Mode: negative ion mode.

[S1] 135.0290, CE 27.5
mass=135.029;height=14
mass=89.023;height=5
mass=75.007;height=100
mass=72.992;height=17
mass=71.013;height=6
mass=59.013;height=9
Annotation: Not annotated.

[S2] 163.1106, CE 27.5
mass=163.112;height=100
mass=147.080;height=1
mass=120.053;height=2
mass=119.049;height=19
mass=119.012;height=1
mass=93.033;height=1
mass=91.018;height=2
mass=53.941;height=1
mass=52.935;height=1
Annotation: Not annotated.

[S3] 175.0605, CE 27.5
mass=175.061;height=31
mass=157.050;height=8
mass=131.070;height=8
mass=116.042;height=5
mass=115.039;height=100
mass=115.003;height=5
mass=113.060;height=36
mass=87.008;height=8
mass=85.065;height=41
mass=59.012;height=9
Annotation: Unknown.

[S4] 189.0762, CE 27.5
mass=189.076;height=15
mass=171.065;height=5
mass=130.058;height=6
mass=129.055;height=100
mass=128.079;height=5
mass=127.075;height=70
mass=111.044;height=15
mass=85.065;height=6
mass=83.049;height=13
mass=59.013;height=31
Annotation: No annotation.

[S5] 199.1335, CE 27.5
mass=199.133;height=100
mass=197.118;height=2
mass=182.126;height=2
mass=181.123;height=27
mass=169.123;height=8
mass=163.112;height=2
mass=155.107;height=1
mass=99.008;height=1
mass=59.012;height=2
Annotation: Ion formula C11H19O3-; adduct and structure open.
Annotated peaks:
- 199.133 precursor
- 181.123 C11H17O2- loss of H2O
- 169.123 C10H17O2- loss of CH2O
- 163.112 C11H15O- loss of 2 H2O

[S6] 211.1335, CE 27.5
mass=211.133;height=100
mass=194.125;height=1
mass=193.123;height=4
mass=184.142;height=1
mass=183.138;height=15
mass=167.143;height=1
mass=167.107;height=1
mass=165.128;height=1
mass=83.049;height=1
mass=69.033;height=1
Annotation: Ion formula C12H19O3-; adduct and structure open. Class: Fatty Acyls.
Annotated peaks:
- 211.133 precursor
- 193.123 C12H17O2- loss of H2O
- 183.138 C11H19O2- loss of CO
- 167.143 C11H19O- loss of CO2
- 165.128 C11H17O- loss of CH2O2

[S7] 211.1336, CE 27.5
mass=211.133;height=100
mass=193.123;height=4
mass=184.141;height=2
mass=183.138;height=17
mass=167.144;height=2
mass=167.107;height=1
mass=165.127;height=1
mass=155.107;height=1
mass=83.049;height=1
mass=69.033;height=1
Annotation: Ion formula C12H19O3-; adduct and structure open. Class: Fatty Acyls.
Annotated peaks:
- 211.133 precursor
- 193.123 C12H17O2- loss of H2O
- 183.138 C11H19O2- loss of CO
- 167.144 C11H19O- loss of CO2
- 167.107 C10H15O2- loss of C2H4O
- 155.107 C9H15O2- loss of C3H4O

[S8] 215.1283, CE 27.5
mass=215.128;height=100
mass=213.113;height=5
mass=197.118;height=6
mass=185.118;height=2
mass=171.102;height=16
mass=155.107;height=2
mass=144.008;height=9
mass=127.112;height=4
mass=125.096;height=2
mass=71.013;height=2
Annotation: Ion formula C11H19O4-; adduct and structure open.
Annotated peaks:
- 215.128 precursor
- 197.118 C11H17O3- loss of H2O
- 185.118 C10H17O3- loss of CH2O
- 171.102 C9H15O3- loss of C2H4O
- 155.107 C9H15O2- loss of C2H4O2

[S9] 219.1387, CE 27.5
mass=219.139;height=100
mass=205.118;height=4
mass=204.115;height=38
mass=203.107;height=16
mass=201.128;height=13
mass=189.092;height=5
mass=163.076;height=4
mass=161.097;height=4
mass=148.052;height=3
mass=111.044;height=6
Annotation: C14H19O2-; most likely C14H20O2 as [M-H]-. No structure assigned.
Annotated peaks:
- 219.139 precursor
- 204.115 C13H16O2-•
- 203.107 C13H15O2- loss of CH4
- 201.128 C14H17O- loss of H2O
- 189.092 C12H13O2- loss of C2H6
- 163.076 C10H11O2- loss of C4H8
- 161.097 C11H13O- loss of C3H6O
Chance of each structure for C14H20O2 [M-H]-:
- CC1=C2C(CC1=O)CC1(O)CCC(C)(C)C21 (0.18)
- CC1(C)CCC=CC2=C(O)C(=O)CCC21C (0.06)
- CC1=CC(=O)C2(C)CC(C)=C(C)CC2C1O (0.05)
- none of these (0.71)

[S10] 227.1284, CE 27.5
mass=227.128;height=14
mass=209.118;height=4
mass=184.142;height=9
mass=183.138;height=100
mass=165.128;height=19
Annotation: Ion formula C12H19O4-; adduct and structure open. Class: Fatty Acyls.
Annotated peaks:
- 227.128 precursor
- 183.138 C11H19O2- loss of CO2
- 165.128 C11H17O- loss of CH2O3

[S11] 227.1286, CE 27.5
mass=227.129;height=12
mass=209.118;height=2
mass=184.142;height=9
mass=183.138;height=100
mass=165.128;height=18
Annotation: Ion formula C12H19O4-; adduct and structure open. Class: Fatty Acyls.
Annotated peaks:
- 227.129 precursor
- 183.138 C11H19O2- loss of CO2
- 165.128 C11H17O- loss of CH2O3

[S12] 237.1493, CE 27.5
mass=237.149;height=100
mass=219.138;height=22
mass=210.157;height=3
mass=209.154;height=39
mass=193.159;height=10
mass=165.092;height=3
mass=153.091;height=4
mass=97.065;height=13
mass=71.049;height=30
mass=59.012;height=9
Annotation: Ion formula C14H21O3-; adduct and structure open.
Annotated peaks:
- 237.149 precursor
- 219.138 C14H19O2- loss of H2O
- 209.154 C13H21O2- loss of CO
- 193.159 C13H21O- loss of CO2
- 165.092 C10H13O2- loss of C4H8O
- 153.091 C9H13O2- loss of C5H8O

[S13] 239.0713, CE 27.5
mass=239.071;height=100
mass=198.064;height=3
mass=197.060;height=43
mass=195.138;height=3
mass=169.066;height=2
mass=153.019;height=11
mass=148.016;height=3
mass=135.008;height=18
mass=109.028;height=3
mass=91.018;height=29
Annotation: [M-H]-, C15H12O3, O=C1CC(c2ccccc2)Oc2cc(O)ccc21, 7-Hydroxyflavanone [level 2] Ambiguous: 2',4'-Dihydroxychalcone (O=C(C=Cc1ccccc1)c1ccc(O)cc1O) fits too. Belongs to Phenylpropanoids and polyketides > Flavonoids.
Annotated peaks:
- 239.071 precursor
- 197.060 C13H9O2- loss of C2H2O
- 169.066 C12H9O- loss of C3H2O2

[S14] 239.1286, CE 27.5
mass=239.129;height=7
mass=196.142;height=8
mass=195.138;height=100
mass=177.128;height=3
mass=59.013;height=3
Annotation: Ion formula C13H19O4-; adduct and structure open.
Annotated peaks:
- 239.129 precursor
- 195.138 C12H19O2- loss of CO2

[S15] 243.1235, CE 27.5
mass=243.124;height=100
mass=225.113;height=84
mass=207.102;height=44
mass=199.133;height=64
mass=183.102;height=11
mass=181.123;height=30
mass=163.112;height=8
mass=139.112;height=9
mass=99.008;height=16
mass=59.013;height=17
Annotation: Level 2: 4-Oxododecanedioic acid | C12H20O5 | [M-H]- | O=C(O)CCCCCCCC(=O)CCC(=O)O In shorthand, FA 12:2;O3. Class: Organic acids and derivatives > Keto acids and derivatives.
Annotated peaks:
- 243.124 precursor
- 225.113 C12H17O4- loss of H2O
- 207.102 C12H15O3- loss of 2 H2O
- 199.133 C11H19O3- loss of CO2
- 181.123 C11H17O2- loss of CH2O3
- 163.112 C11H15O- loss of CH4O4

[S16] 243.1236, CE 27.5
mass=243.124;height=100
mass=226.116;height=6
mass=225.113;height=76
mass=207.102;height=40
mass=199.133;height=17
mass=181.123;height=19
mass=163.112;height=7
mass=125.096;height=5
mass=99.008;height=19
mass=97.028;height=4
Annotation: C12H20O5, seen as [M-H]-. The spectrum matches 4-Oxododecanedioic acid, O=C(O)CCCCCCCC(=O)CCC(=O)O (MSI level 2). Shorthand FA 12:2;O3. (Keto acids and derivatives).
Annotated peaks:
- 243.124 precursor
- 225.113 C12H17O4- loss of H2O
- 207.102 C12H15O3- loss of 2 H2O
- 199.133 C11H19O3- loss of CO2
- 181.123 C11H17O2- loss of CH2O3

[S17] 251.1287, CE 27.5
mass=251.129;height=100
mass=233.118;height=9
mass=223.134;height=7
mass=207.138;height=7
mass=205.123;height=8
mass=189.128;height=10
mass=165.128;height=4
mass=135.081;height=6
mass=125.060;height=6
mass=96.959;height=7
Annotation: Ion formula C14H19O4-; adduct and structure open.
Annotated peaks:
- 251.129 precursor
- 233.118 C14H17O3- loss of H2O
- 223.134 C13H19O3- loss of CO
- 207.138 C13H19O2- loss of CO2
- 205.123 C13H17O2- loss of CH2O2
- 189.128 C13H17O- loss of CH2O3
- 165.128 C11H17O- loss of C3H2O3

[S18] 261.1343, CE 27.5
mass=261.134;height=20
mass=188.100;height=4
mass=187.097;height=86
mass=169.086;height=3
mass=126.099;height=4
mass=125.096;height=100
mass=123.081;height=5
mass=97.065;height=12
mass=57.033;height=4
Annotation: Unknown.

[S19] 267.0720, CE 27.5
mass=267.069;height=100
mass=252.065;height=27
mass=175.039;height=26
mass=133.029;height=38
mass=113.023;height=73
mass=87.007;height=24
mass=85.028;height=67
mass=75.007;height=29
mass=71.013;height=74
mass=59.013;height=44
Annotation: Unknown.

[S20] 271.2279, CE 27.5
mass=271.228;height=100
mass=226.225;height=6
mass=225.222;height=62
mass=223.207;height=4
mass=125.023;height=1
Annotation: Ion formula C16H31O3-; adduct and structure open. Class: Fatty Acyls.
Annotated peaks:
- 271.228 precursor
- 225.222 C15H29O- loss of CH2O2
- 223.207 C15H27O- loss of CH4O2

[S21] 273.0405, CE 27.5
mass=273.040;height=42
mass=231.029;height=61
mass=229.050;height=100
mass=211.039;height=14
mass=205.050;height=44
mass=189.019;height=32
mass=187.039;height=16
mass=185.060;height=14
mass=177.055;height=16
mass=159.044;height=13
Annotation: Ion formula C14H9O6-; adduct and structure open.
Annotated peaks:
- 273.040 precursor
- 231.029 C12H7O5- loss of C2H2O
- 229.050 C13H9O4- loss of CO2
- 211.039 C13H7O3- loss of CH2O3
- 187.039 C11H7O3- loss of C3H2O3
- 185.060 C12H9O2- loss of C2O4

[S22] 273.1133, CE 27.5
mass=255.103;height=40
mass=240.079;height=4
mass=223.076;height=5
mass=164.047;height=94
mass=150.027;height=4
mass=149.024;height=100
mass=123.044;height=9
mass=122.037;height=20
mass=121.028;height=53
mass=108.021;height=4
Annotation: Ion formula C16H17O4-; adduct and structure open.
Annotated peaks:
- 255.103 C16H15O3- loss of H2O
- 223.076 C15H11O2- loss of CH6O2
- 164.047 C9H8O3-•
- 149.024 C8H5O3- loss of C8H12O
- 123.044 C7H7O2- loss of C9H10O2
- 122.037 C7H6O2-•

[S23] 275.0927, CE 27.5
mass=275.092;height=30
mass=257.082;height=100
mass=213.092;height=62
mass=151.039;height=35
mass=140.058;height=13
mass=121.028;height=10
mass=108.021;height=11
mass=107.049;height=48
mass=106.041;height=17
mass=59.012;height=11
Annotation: C15H15O5-; most likely C15H16O5 as [M-H]-. No structure assigned.
Annotated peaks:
- 275.092 precursor
- 257.082 C15H13O4- loss of H2O
- 213.092 C14H13O2- loss of CH2O3

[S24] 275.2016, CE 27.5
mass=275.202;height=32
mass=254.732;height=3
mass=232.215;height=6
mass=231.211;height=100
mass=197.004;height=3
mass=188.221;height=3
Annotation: Ion formula C18H27O2-; adduct and structure open.
Annotated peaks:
- 275.202 precursor
- 231.211 C17H27- loss of CO2

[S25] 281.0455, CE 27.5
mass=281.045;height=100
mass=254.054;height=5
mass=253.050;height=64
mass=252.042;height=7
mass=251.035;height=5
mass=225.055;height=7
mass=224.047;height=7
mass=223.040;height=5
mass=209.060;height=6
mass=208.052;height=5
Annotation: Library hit: Pseudobaptigenin; C16H10O5; [M-H]-; O=c1c(-c2ccc3c(c2)OCO3)coc2cc(O)ccc12. (Isoflavonoids).
Annotated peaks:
- 281.045 precursor
- 253.050 C15H9O4- loss of CO
- 252.042 C15H8O4-•
- 225.055 C14H9O3- loss of C2O2
- 224.047 C14H8O3-•
- 209.060 C14H9O2- loss of C2O3

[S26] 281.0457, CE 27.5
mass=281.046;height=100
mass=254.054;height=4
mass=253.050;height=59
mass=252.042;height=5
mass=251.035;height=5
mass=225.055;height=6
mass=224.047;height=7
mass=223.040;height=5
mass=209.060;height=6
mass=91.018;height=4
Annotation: Putatively Pseudobaptigenin (C16H10O5, [M-H]-): O=c1c(-c2ccc3c(c2)OCO3)coc2cc(O)ccc12 A positional isomer or stereoisomer could give the same spectrum. Class: Phenylpropanoids and polyketides > Isoflavonoids.
Annotated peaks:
- 281.046 precursor
- 253.050 C15H9O4- loss of CO
- 225.055 C14H9O3- loss of C2O2
- 224.047 C14H8O3-•
- 209.060 C14H9O2- loss of C2O3

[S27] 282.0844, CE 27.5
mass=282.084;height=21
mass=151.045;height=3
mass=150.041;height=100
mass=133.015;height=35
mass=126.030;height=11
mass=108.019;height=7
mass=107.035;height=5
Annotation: [M-H]- of Guanosine (C10H13N5O5); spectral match. Nc1nc(=O)c2ncn(C3OC(CO)C(O)C3O)c2[nH]1 Regioisomers cannot be ruled out by MS2. Belongs to Nucleosides, nucleotides, and analogues > Purine nucleosides. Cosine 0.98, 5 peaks.
Annotated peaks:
- 282.084 precursor
- 133.015 C4H5O5- loss of C6H7N5
- 107.035 C3H7O4- loss of C7H5N5O

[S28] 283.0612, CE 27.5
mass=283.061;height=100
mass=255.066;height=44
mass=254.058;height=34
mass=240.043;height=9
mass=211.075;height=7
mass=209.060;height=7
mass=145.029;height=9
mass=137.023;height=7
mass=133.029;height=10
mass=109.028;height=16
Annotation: Putatively inermin (C16H12O5, [M-H]-): Oc1ccc2c(c1)OCC1c3cc4c(cc3OC21)OCO4. Class: Phenylpropanoids and polyketides / Isoflavonoids.
Annotated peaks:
- 283.061 precursor
- 255.066 C15H11O4- loss of CO
- 254.058 C15H10O4-•
- 240.043 C14H8O4-•
- 209.060 C14H9O2- loss of C2H2O3
- 133.029 C8H5O2- loss of C8H6O3

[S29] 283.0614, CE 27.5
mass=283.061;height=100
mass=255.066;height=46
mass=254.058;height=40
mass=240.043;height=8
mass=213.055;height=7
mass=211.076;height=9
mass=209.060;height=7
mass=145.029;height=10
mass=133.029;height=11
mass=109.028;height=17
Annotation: inermin, C16H12O5, [M-H]-, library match (level 2). SMILES Oc1ccc2c(c1)OCC1c3cc4c(cc3OC21)OCO4. Compound class: Phenylpropanoids and polyketides > Isoflavonoids.
Annotated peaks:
- 283.061 precursor
- 255.066 C15H11O4- loss of CO
- 254.058 C15H10O4-•
- 240.043 C14H8O4-•
- 213.055 C13H9O3- loss of C3H2O2
- 211.076 C14H11O2- loss of C2O3
- 209.060 C14H9O2- loss of C2H2O3
- 145.029 C9H5O2- loss of C7H6O3

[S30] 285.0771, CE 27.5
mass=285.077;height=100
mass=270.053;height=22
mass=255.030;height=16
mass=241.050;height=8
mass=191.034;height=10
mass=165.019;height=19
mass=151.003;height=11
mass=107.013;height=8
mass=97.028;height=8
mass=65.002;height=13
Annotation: Ion formula C16H13O5-; adduct and structure open.
Annotated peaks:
- 285.077 precursor
- 270.053 C15H10O5-•
- 241.050 C14H9O4- loss of C2H4O
- 191.034 C10H7O4- loss of C6H6O
- 165.019 C8H5O4- loss of C8H8O

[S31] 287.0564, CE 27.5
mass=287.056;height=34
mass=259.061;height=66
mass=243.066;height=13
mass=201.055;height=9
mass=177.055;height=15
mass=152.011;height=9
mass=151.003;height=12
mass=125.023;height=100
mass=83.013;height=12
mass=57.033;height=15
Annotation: C15H12O6, seen as [M-H]-. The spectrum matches Dihydrokaempferol, O=C1c2c(O)cc(O)cc2OC(c2ccc(O)cc2)C1O (MSI level 2). Ambiguous: Maesopsin (O=C1c2c(O)cc(O)cc2OC1(O)Cc1ccc(O)cc1) fits too. Compound class: Phenylpropanoids and polyketides > Flavonoids.
Annotated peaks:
- 287.056 precursor
- 259.061 C14H11O5- loss of CO
- 243.066 C14H11O4- loss of CO2
- 201.055 C12H9O3- loss of C3H2O3

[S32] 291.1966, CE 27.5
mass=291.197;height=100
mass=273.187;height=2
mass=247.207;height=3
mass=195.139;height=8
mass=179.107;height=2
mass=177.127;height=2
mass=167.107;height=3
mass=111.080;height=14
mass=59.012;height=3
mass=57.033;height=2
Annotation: C18H28O3, seen as [M-H]-: FA 18:4;O. Belongs to fatty acid.
Annotated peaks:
- 291.197 precursor
- 273.187 C18H25O2- loss of H2O
- 247.207 C17H27O- loss of CO2
- 195.139 C12H19O2- loss of C6H8O
- 179.107 C11H15O2- loss of C7H12O
- 167.107 C10H15O2- loss of C8H12O

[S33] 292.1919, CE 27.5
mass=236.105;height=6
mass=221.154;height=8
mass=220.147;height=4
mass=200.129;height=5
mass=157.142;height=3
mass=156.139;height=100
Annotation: Unknown.

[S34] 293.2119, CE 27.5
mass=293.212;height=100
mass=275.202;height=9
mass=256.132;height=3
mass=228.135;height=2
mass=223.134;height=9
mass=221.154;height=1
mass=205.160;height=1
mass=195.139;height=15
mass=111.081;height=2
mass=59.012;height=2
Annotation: Ion formula C18H29O3-; adduct and structure open. Class: Fatty Acyls.
Annotated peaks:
- 293.212 precursor
- 275.202 C18H27O2- loss of H2O
- 223.134 C13H19O3- loss of C5H10
- 221.154 C14H21O2- loss of C4H8O
- 205.160 C14H21O- loss of C4H8O2
- 195.139 C12H19O2- loss of C6H10O
- 111.081 C7H11O- loss of C11H18O2

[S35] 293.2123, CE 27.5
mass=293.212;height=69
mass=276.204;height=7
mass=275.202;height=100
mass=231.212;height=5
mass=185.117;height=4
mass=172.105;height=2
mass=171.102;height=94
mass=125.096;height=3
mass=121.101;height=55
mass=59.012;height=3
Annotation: Lipid FA 18:3;O (C18H30O3, [M-H]-), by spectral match. The places of the oxygens and of any double bond are not determined. Class: fatty acid. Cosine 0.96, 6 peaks.
Annotated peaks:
- 293.212 precursor
- 275.202 C18H27O2- loss of H2O
- 231.212 C17H27- loss of CH2O3
- 171.102 C9H15O3- loss of C9H14

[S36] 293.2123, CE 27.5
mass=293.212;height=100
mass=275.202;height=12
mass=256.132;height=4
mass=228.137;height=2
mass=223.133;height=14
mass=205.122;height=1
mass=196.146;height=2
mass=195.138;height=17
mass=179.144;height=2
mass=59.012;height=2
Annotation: C18H30O3, seen as [M-H]-: FA 18:3;O. Compound class: fatty acid. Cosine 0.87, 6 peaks.
Annotated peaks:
- 293.212 precursor
- 275.202 C18H27O2- loss of H2O
- 223.133 C13H19O3- loss of C5H10
- 195.138 C12H19O2- loss of C6H10O
- 179.144 C12H19O- loss of C6H10O2

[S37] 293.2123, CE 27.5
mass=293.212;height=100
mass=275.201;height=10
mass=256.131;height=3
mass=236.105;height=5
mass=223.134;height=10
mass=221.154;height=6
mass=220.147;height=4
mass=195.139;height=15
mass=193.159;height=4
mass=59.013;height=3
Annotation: Ion formula C18H29O3-; adduct and structure open. Class: Fatty Acyls.
Annotated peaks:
- 293.212 precursor
- 275.201 C18H27O2- loss of H2O
- 223.134 C13H19O3- loss of C5H10
- 221.154 C14H21O2- loss of C4H8O
- 220.147 C14H20O2-•
- 195.139 C12H19O2- loss of C6H10O
- 193.159 C13H21O- loss of C5H8O2

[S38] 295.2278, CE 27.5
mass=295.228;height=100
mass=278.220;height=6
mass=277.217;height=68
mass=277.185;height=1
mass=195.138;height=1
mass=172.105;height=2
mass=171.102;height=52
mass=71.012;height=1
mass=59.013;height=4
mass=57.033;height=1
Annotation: Ion formula C18H31O3-; adduct and structure open. Class: Fatty Acyls.
Annotated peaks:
- 295.228 precursor
- 277.217 C18H29O2- loss of H2O
- 171.102 C9H15O3- loss of C9H16

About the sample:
Organism listed for the study: Sesbania cannabina
Mass spectrometer: Q Exactive
Dataset: Reference metabolome of Sesbania cannabina, several tissues, redundant spectra removed
